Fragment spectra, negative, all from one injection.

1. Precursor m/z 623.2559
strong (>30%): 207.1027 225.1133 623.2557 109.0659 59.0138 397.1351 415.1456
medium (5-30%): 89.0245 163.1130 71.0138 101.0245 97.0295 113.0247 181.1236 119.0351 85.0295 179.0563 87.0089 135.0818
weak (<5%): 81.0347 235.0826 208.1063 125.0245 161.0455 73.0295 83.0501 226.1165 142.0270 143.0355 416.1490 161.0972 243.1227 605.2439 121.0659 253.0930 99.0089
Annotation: Tentative composition C27H43O16-. Energy setting: 27.5.
Peak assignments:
- 59.0138 C2H3O2-
- 71.0138 C3H3O2-
- 81.0347 C5H5O-
- 85.0295 C4H5O2-
- 87.0089 C3H3O3-
- 89.0245 C3H5O3-
- 97.0295 C5H5O2-
- 101.0245 C4H5O3-
- 109.0659 C7H9O-
- 113.0247 C5H5O3-
- 119.0351 C4H7O4-
- 125.0245 C6H5O3-
- 135.0818 C9H11O-
- 161.0455 C6H9O5-
- 163.1130 C11H15O-
- 179.0563 C6H11O6-
- 181.1236 C11H17O2-
- 207.1027 C12H15O3-
- 225.1133 C12H17O4-
- 235.0826 C9H15O7-
- 397.1351 C15H25O12-
- 415.1456 C15H27O13-
- 623.2557 precursor

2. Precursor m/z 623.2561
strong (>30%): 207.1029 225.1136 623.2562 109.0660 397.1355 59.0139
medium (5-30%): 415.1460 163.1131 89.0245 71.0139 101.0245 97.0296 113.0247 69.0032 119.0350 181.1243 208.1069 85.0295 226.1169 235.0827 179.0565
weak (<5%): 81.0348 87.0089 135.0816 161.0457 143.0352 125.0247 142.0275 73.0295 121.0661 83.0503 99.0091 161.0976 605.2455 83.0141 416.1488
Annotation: Tentative composition C27H43O16-. Energy setting: 27.5.
Peak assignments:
- 59.0139 C2H3O2-
- 71.0139 C3H3O2-
- 81.0348 C5H5O-
- 85.0295 C4H5O2-
- 87.0089 C3H3O3-
- 89.0245 C3H5O3-
- 97.0296 C5H5O2-
- 101.0245 C4H5O3-
- 109.0660 C7H9O-
- 113.0247 C5H5O3-
- 119.0350 C4H7O4-
- 125.0247 C6H5O3-
- 135.0816 C9H11O-
- 143.0352 C6H7O4-
- 161.0457 C6H9O5-
- 163.1131 C11H15O-
- 179.0565 C6H11O6-
- 181.1243 C11H17O2-
- 207.1029 C12H15O3-
- 225.1136 C12H17O4-
- 235.0827 C9H15O7-
- 397.1355 C15H25O12-
- 415.1460 C15H27O13-
- 623.2562 precursor

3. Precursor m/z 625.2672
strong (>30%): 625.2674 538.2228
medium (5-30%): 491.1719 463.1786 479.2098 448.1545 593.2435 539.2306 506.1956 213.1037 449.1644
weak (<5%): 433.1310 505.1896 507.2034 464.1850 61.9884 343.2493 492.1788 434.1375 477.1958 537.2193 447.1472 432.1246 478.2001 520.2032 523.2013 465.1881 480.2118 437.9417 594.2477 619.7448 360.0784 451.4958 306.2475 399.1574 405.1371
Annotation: The ion is C35H37N4O7-. Energy setting: 27.5.
Peak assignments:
- 213.1037 C13H13N2O-
- 399.1574 C21H23N2O6-
- 405.1371 C25H17N4O2-
- 432.1246 C28H18NO4-
- 434.1375 C23H20N3O6-
- 464.1850 C25H26N3O6-
- 478.2001 C26H28N3O6-
- 479.2098 C29H27N4O3-
- 491.1719 C26H25N3O7-•
- 492.1788 C26H26N3O7-
- 505.1896 C30H25N4O4-
- 506.1956 C27H28N3O7-
- 507.2034 C30H27N4O4-
- 538.2228 C31H30N4O5-•
- 539.2306 C31H31N4O5-
- 593.2435 C34H33N4O6-
- 625.2674 precursor

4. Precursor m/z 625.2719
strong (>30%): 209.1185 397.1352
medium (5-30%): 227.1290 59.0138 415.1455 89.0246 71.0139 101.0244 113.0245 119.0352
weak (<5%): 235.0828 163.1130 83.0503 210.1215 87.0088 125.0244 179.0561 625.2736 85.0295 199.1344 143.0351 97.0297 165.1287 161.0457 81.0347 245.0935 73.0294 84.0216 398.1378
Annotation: The ion is C27H45O16-. Energy setting: 27.5.
Peak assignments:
- 59.0138 C2H3O2-
- 71.0139 C3H3O2-
- 83.0503 C5H7O-
- 87.0088 C3H3O3-
- 89.0246 C3H5O3-
- 101.0244 C4H5O3-
- 113.0245 C5H5O3-
- 119.0352 C4H7O4-
- 163.1130 C11H15O-
- 209.1185 C12H17O3-
- 227.1290 C12H19O4-
- 235.0828 C9H15O7-
- 397.1352 C15H25O12-
- 415.1455 C15H27O13-
- 625.2736 precursor

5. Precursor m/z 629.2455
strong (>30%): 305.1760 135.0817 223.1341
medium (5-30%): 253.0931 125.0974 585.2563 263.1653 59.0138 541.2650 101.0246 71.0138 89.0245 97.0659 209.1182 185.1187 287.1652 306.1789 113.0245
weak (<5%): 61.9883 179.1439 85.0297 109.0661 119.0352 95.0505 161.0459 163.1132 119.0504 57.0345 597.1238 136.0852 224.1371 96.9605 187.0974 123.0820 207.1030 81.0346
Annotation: Tentative composition C29H41O15-. Energy setting: 27.5.
Peak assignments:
- 59.0138 C2H3O2-
- 71.0138 C3H3O2-
- 89.0245 C3H5O3-
- 97.0659 C6H9O-
- 101.0246 C4H5O3-
- 113.0245 C5H5O3-
- 125.0974 C8H13O-
- 135.0817 C9H11O-
- 179.1439 C12H19O-
- 185.1187 C10H17O3-
- 209.1182 C12H17O3-
- 223.1341 C13H19O3-
- 253.0931 C9H17O8-
- 263.1653 C16H23O3-
- 287.1652 C18H23O3-
- 305.1760 C18H25O4-
- 541.2650 C27H41O11-
- 585.2563 C28H41O13-

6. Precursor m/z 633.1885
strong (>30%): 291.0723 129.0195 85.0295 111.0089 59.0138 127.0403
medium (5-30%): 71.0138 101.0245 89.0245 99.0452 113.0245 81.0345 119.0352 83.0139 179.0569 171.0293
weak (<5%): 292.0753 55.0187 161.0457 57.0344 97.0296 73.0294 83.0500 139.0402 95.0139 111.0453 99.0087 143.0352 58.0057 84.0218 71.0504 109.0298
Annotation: The ion is C23H37O20-. Likely class: Organooxygen compounds. Energy setting: 27.5.
Peak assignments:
- 55.0187 C3H3O-
- 59.0138 C2H3O2-
- 71.0138 C3H3O2-
- 81.0345 C5H5O-
- 83.0139 C4H3O2-
- 85.0295 C4H5O2-
- 89.0245 C3H5O3-
- 99.0452 C5H7O2-
- 101.0245 C4H5O3-
- 111.0089 C5H3O3-
- 113.0245 C5H5O3-
- 119.0352 C4H7O4-
- 127.0403 C6H7O3-
- 129.0195 C5H5O4-
- 161.0457 C6H9O5-
- 179.0569 C6H11O6-
- 291.0723 C11H15O9-

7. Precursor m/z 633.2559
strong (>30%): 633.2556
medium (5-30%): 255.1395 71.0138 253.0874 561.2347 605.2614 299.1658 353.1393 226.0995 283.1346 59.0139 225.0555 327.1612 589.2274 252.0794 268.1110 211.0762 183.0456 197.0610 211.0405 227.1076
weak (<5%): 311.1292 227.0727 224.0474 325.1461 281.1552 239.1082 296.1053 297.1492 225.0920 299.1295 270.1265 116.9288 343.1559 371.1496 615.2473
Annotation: The ion is C32H41O13-. Energy setting: 27.5.
Peak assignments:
- 59.0139 C2H3O2-
- 71.0138 C3H3O2-
- 183.0456 C12H7O2-
- 197.0610 C13H9O2-
- 211.0405 C13H7O3-
- 211.0762 C14H11O2-
- 225.0555 C14H9O3-
- 225.0920 C15H13O2-
- 227.0727 C14H11O3-
- 227.1076 C15H15O2-
- 239.1082 C16H15O2-
- 252.0794 C16H12O3-•
- 253.0874 C16H13O3-
- 255.1395 C17H19O2-
- 268.1110 C17H16O3-•
- 270.1265 C17H18O3-•
- 281.1552 C19H21O2-
- 283.1346 C18H19O3-
- 296.1053 C18H16O4-•
- 299.1295 C18H19O4-
- 299.1658 C19H23O3-
- 311.1292 C19H19O4-
- 325.1461 C20H21O4-
- 327.1612 C20H23O4-
- 343.1559 C20H23O5-
- 353.1393 C21H21O5-
- 561.2347 C29H37O11-
- 605.2614 C31H41O12-
- 615.2473 C32H39O12-
- 633.2556 precursor

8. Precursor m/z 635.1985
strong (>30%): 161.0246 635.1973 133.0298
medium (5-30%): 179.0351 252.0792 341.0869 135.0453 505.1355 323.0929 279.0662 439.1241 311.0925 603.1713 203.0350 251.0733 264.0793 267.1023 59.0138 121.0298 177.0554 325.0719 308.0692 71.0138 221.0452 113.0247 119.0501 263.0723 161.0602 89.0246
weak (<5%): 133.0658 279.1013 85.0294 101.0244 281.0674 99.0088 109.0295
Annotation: Likely formula C30H36O15 ([M-H]-, ion C30H35O15-). Energy setting: 27.5.
Peak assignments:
- 59.0138 C2H3O2-
- 71.0138 C3H3O2-
- 85.0294 C4H5O2-
- 89.0246 C3H5O3-
- 101.0244 C4H5O3-
- 113.0247 C5H5O3-
- 119.0501 C8H7O-
- 121.0298 C7H5O2-
- 133.0298 C8H5O2-
- 133.0658 C9H9O-
- 135.0453 C8H7O2-
- 161.0246 C9H5O3-
- 161.0602 C10H9O2-
- 177.0554 C10H9O3-
- 179.0351 C9H7O4-
- 203.0350 C11H7O4-
- 221.0452 C11H9O5-
- 252.0792 C16H12O3-•
- 263.0723 C17H11O3-
- 264.0793 C17H12O3-•
- 279.0662 C17H11O4-
- 281.0674 C13H13O7-
- 311.0925 C18H15O5-
- 323.0929 C19H15O5-
- 325.0719 C18H13O6-
- 505.1355 C24H25O12-
- 635.1973 precursor

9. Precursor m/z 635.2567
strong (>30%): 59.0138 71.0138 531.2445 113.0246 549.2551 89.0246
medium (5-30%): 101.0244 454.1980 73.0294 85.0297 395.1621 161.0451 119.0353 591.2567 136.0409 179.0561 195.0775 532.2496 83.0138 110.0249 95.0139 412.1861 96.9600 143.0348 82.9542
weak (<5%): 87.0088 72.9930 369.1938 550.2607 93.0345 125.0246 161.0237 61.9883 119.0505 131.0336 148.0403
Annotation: Likely formula C28H44O16 ([M-H]-, ion C28H43O16-). Energy setting: 27.5.
Peak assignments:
- 59.0138 C2H3O2-
- 71.0138 C3H3O2-
- 72.9930 C2HO3-
- 73.0294 C3H5O2-
- 83.0138 C4H3O2-
- 85.0297 C4H5O2-
- 87.0088 C3H3O3-
- 89.0246 C3H5O3-
- 95.0139 C5H3O2-
- 101.0244 C4H5O3-
- 113.0246 C5H5O3-
- 119.0353 C4H7O4-
- 143.0348 C6H7O4-
- 161.0451 C6H9O5-
- 179.0561 C6H11O6-
- 369.1938 C19H29O7-
- 531.2445 C25H39O12-
- 549.2551 C25H41O13-

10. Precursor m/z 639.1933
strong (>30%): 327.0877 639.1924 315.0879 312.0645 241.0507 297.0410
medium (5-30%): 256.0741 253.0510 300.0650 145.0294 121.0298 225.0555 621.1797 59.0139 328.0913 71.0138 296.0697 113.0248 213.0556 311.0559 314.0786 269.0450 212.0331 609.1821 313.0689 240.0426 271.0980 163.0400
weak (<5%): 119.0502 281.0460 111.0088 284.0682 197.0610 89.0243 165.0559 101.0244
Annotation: Likely formula C29H36O16 ([M-H]-, ion C29H35O16-). Energy setting: 27.5.
Peak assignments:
- 59.0139 C2H3O2-
- 71.0138 C3H3O2-
- 89.0243 C3H5O3-
- 101.0244 C4H5O3-
- 111.0088 C5H3O3-
- 113.0248 C5H5O3-
- 119.0502 C8H7O-
- 121.0298 C7H5O2-
- 145.0294 C9H5O2-
- 163.0400 C9H7O3-
- 165.0559 C9H9O3-
- 197.0610 C13H9O2-
- 213.0556 C13H9O3-
- 225.0555 C14H9O3-
- 241.0507 C14H9O4-
- 253.0510 C15H9O4-
- 256.0741 C15H12O4-•
- 271.0980 C16H15O4-
- 281.0460 C16H9O5-
- 297.0410 C16H9O6-
- 300.0650 C16H12O6-•
- 311.0559 C17H11O6-
- 312.0645 C17H12O6-•
- 315.0879 C17H15O6-
- 327.0877 C18H15O6-
- 609.1821 C28H33O15-
- 639.1924 precursor

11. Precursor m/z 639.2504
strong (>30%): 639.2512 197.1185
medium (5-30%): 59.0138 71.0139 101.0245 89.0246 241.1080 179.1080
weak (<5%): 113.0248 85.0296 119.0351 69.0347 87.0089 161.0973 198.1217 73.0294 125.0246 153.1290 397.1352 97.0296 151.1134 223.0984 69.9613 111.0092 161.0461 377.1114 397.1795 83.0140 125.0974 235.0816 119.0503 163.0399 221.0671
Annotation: The ion is C27H43O17-. Energy setting: 27.5.
Peak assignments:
- 59.0138 C2H3O2-
- 69.0347 C4H5O-
- 71.0139 C3H3O2-
- 85.0296 C4H5O2-
- 87.0089 C3H3O3-
- 89.0246 C3H5O3-
- 101.0245 C4H5O3-
- 113.0248 C5H5O3-
- 119.0351 C4H7O4-
- 161.0973 C11H13O-
- 179.1080 C11H15O2-
- 197.1185 C11H17O3-
- 241.1080 C12H17O5-
- 639.2512 precursor

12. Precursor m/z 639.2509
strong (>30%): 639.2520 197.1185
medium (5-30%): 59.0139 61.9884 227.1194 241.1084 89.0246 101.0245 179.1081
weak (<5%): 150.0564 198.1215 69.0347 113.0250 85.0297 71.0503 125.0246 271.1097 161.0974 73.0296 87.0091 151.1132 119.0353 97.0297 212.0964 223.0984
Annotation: The ion is C27H43O17-. Energy setting: 27.5.
Peak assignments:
- 59.0139 C2H3O2-
- 69.0347 C4H5O-
- 85.0297 C4H5O2-
- 89.0246 C3H5O3-
- 101.0245 C4H5O3-
- 113.0250 C5H5O3-
- 179.1081 C11H15O2-
- 197.1185 C11H17O3-
- 241.1084 C12H17O5-
- 639.2520 precursor

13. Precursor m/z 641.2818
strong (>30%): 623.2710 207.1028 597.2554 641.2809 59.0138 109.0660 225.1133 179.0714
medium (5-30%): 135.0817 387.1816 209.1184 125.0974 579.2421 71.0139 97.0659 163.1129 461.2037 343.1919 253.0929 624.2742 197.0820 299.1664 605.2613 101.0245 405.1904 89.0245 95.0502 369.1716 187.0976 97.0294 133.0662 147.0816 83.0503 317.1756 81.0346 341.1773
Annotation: The ion is C31H45O14-. Energy setting: 27.5.
Peak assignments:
- 59.0138 C2H3O2-
- 71.0139 C3H3O2-
- 81.0346 C5H5O-
- 83.0503 C5H7O-
- 89.0245 C3H5O3-
- 95.0502 C6H7O-
- 97.0294 C5H5O2-
- 97.0659 C6H9O-
- 101.0245 C4H5O3-
- 109.0660 C7H9O-
- 125.0974 C8H13O-
- 133.0662 C9H9O-
- 135.0817 C9H11O-
- 147.0816 C10H11O-
- 163.1129 C11H15O-
- 179.0714 C10H11O3-
- 187.0976 C9H15O4-
- 197.0820 C10H13O4-
- 207.1028 C12H15O3-
- 209.1184 C12H17O3-
- 225.1133 C12H17O4-
- 253.0929 C9H17O8-
- 299.1664 C19H23O3-
- 317.1756 C19H25O4-
- 341.1773 C21H25O4-
- 343.1919 C21H27O4-
- 369.1716 C22H25O5-
- 387.1816 C22H27O6-
- 461.2037 C21H33O11-
- 597.2554 C29H41O13-
- 605.2613 C31H41O12-
- 623.2710 C31H43O13-
- 641.2809 precursor

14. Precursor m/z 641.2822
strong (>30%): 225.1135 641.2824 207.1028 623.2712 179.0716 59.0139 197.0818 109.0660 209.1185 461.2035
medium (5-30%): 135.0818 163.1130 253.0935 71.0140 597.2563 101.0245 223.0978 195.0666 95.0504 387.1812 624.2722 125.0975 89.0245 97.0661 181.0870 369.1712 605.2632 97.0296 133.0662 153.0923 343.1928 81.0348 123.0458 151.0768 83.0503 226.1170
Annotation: The ion is C31H45O14-. Energy setting: 27.5.
Peak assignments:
- 59.0139 C2H3O2-
- 71.0140 C3H3O2-
- 81.0348 C5H5O-
- 83.0503 C5H7O-
- 89.0245 C3H5O3-
- 95.0504 C6H7O-
- 97.0296 C5H5O2-
- 97.0661 C6H9O-
- 101.0245 C4H5O3-
- 109.0660 C7H9O-
- 123.0458 C7H7O2-
- 125.0975 C8H13O-
- 133.0662 C9H9O-
- 135.0818 C9H11O-
- 151.0768 C9H11O2-
- 153.0923 C9H13O2-
- 163.1130 C11H15O-
- 179.0716 C10H11O3-
- 181.0870 C10H13O3-
- 195.0666 C10H11O4-
- 197.0818 C10H13O4-
- 207.1028 C12H15O3-
- 209.1185 C12H17O3-
- 223.0978 C12H15O4-
- 225.1135 C12H17O4-
- 253.0935 C9H17O8-
- 343.1928 C21H27O4-
- 369.1712 C22H25O5-
- 387.1812 C22H27O6-
- 461.2035 C21H33O11-
- 597.2563 C29H41O13-
- 605.2632 C31H41O12-
- 623.2712 C31H43O13-
- 641.2824 precursor

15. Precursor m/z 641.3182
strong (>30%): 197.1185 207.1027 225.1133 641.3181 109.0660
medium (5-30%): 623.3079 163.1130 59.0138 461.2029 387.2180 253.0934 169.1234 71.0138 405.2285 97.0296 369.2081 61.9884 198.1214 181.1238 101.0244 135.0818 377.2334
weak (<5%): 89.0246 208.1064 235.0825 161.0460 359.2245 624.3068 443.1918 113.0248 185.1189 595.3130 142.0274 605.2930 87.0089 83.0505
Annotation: Likely formula C32H50O13 ([M-H]-, ion C32H49O13-). Energy setting: 27.5.
Peak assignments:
- 59.0138 C2H3O2-
- 71.0138 C3H3O2-
- 89.0246 C3H5O3-
- 97.0296 C5H5O2-
- 101.0244 C4H5O3-
- 109.0660 C7H9O-
- 135.0818 C9H11O-
- 161.0460 C6H9O5-
- 163.1130 C11H15O-
- 169.1234 C10H17O2-
- 181.1238 C11H17O2-
- 197.1185 C11H17O3-
- 207.1027 C12H15O3-
- 225.1133 C12H17O4-
- 235.0825 C9H15O7-
- 253.0934 C9H17O8-
- 359.2245 C22H31O4-
- 369.2081 C23H29O4-
- 377.2334 C22H33O5-
- 387.2180 C23H31O5-
- 405.2285 C23H33O6-
- 461.2029 C21H33O11-
- 623.3079 C32H47O12-
- 641.3181 precursor

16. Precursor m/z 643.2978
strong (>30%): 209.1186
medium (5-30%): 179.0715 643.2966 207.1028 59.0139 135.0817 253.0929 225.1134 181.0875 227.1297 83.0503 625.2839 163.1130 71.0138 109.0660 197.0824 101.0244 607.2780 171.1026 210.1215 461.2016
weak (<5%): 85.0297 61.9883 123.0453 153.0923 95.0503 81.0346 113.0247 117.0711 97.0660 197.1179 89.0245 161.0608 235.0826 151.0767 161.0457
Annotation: Likely formula C31H48O14 ([M-H]-, ion C31H47O14-). Energy setting: 27.5.
Peak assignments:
- 59.0139 C2H3O2-
- 71.0138 C3H3O2-
- 81.0346 C5H5O-
- 83.0503 C5H7O-
- 85.0297 C4H5O2-
- 95.0503 C6H7O-
- 101.0244 C4H5O3-
- 109.0660 C7H9O-
- 113.0247 C5H5O3-
- 117.0711 C9H9-
- 123.0453 C7H7O2-
- 135.0817 C9H11O-
- 153.0923 C9H13O2-
- 163.1130 C11H15O-
- 171.1026 C9H15O3-
- 179.0715 C10H11O3-
- 181.0875 C10H13O3-
- 197.0824 C10H13O4-
- 207.1028 C12H15O3-
- 209.1186 C12H17O3-
- 225.1134 C12H17O4-
- 227.1297 C12H19O4-
- 253.0929 C9H17O8-
- 607.2780 C31H43O12-
- 643.2966 precursor

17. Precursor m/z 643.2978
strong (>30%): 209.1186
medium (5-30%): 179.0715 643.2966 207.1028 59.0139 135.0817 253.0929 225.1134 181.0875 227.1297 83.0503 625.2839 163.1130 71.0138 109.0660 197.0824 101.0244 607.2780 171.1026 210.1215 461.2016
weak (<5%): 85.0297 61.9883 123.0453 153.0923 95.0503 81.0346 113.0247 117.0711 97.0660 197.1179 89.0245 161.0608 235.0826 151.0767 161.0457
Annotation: Likely formula C31H48O14 ([M-H]-, ion C31H47O14-). Energy setting: 27.5.
Peak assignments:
- 59.0139 C2H3O2-
- 71.0138 C3H3O2-
- 81.0346 C5H5O-
- 83.0503 C5H7O-
- 85.0297 C4H5O2-
- 95.0503 C6H7O-
- 101.0244 C4H5O3-
- 109.0660 C7H9O-
- 113.0247 C5H5O3-
- 117.0711 C9H9-
- 123.0453 C7H7O2-
- 135.0817 C9H11O-
- 153.0923 C9H13O2-
- 163.1130 C11H15O-
- 171.1026 C9H15O3-
- 179.0715 C10H11O3-
- 181.0875 C10H13O3-
- 197.0824 C10H13O4-
- 207.1028 C12H15O3-
- 209.1186 C12H17O3-
- 225.1134 C12H17O4-
- 227.1297 C12H19O4-
- 253.0929 C9H17O8-
- 607.2780 C31H43O12-
- 643.2966 precursor

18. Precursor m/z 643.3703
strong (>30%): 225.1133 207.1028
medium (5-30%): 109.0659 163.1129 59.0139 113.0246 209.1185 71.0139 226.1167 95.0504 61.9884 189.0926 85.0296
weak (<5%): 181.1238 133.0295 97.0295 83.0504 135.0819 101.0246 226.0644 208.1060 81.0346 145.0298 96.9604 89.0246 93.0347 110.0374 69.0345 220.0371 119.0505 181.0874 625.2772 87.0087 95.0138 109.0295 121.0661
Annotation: Precursor ion composition C33H55O12-; no structure assigned. Energy setting: 27.5.
Peak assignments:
- 59.0139 C2H3O2-
- 71.0139 C3H3O2-
- 85.0296 C4H5O2-
- 95.0504 C6H7O-
- 97.0295 C5H5O2-
- 109.0659 C7H9O-
- 113.0246 C5H5O3-
- 133.0295 C8H5O2-
- 163.1129 C11H15O-
- 181.1238 C11H17O2-
- 189.0926 C12H13O2-
- 207.1028 C12H15O3-
- 209.1185 C12H17O3-
- 225.1133 C12H17O4-

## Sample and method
Study organism: Lygodium japonicum
MS platform: Q Exactive
Title: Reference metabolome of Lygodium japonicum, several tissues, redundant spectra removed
